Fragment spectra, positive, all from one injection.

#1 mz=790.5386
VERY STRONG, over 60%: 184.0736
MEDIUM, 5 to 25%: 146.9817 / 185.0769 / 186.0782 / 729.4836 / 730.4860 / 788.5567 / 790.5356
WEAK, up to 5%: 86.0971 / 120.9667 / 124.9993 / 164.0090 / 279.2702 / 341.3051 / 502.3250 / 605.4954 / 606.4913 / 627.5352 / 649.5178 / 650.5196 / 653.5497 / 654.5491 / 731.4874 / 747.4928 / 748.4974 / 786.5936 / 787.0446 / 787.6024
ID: Tentative composition C45H77NO8P+. tR 587 s.
Peaks: 790.5356: C45H77NO8P+ (precursor); 729.4836: C43H70O7P+ loss of C2H7NO; 184.0736: C5H15NO4P+

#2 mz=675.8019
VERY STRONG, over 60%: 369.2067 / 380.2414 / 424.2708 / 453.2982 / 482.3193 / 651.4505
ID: No confident match or formula. tR 655 s.

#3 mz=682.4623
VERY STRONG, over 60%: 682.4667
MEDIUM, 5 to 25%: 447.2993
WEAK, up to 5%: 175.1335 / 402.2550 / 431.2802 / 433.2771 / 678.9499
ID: No confident match or formula. tR 677 s.

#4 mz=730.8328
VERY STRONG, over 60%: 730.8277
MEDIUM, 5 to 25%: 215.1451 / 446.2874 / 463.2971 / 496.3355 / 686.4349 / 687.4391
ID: No annotation. tR 684 s.

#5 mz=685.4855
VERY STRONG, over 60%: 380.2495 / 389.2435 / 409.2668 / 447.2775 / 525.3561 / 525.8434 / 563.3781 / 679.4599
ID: No confident match or formula. tR 706 s.

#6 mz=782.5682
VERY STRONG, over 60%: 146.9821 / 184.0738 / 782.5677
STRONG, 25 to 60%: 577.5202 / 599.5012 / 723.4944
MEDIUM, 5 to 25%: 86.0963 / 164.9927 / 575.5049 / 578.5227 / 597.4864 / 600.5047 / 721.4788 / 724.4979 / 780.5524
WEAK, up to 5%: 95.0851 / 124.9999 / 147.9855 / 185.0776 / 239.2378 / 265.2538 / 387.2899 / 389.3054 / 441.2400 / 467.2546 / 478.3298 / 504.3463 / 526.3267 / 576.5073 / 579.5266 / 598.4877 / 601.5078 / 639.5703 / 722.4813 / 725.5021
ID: Composition C42H82NNaO8P+; not identified further. Likely class: Glycerophospholipids. Confidence 1.00. tR 729 s.
Peaks: 782.5677: C42H82NNaO8P+ (precursor); 723.4944: C39H73NaO8P+ loss of C3H9N; 599.5012: C37H68NaO4+; 577.5202: C37H69O4+; 575.5049: C37H67O4+; 164.9927: C2H7NaO5P+; 146.9821: C2H5NaO4P+; 86.0963: C5H12N+

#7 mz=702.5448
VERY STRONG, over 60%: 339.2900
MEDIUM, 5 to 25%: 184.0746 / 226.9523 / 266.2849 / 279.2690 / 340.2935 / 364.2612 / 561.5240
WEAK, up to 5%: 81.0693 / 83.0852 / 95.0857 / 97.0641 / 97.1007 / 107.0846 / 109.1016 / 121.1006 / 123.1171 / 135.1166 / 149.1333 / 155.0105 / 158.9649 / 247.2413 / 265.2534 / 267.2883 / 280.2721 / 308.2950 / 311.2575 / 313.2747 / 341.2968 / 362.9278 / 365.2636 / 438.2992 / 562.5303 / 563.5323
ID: Composition C39H77NO7P+; not identified further. Likely class: Glycerophospholipids. Confidence 1.00. tR 730 s.
Peaks: 561.5240: C37H69O3+; 364.2612: C18H39NO4P+; 339.2900: C21H39O3+; 279.2690: C19H35O+; 266.2849: C18H36N+; 265.2534: C18H33O+; 184.0746: C5H15NO4P+

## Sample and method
Source given for the study: food metagenome
Instrument: maXis
Preparation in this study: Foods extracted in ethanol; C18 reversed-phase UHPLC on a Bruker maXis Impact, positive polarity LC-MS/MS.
Sample: material: food; extract: ethanol; method: C18 RP-UHPLC, positive mode, maXis Impact; dose: 10x dilution
Data set: FOOD Project - Plate 1
Keywords: Global FoodOmics, plate_1, simple and complex
MassIVE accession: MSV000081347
